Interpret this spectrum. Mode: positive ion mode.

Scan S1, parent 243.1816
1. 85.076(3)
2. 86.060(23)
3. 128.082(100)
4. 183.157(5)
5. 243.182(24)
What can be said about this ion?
Best formula C11H22N4O2 as [M+H]+; not identified further. RT = 4.7 min.
Annotated peaks: 86.060 C4H8NO+; 128.082 C5H10N3O+; 243.182 C11H23N4O2+ (precursor)

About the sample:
Source given for the study: environmental samples
Mass spectrometer: Q Exactive
Preparation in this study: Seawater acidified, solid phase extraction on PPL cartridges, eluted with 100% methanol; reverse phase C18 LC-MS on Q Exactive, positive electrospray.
Run details: extract: solid phase extraction (PPL), methanol; method: C18 reverse phase, Q Exactive, positive ESI; setting: oxycline; material: dissolved organic matter from seawater (PPL extract)
Study: Lab ETNP 2017 and 2018
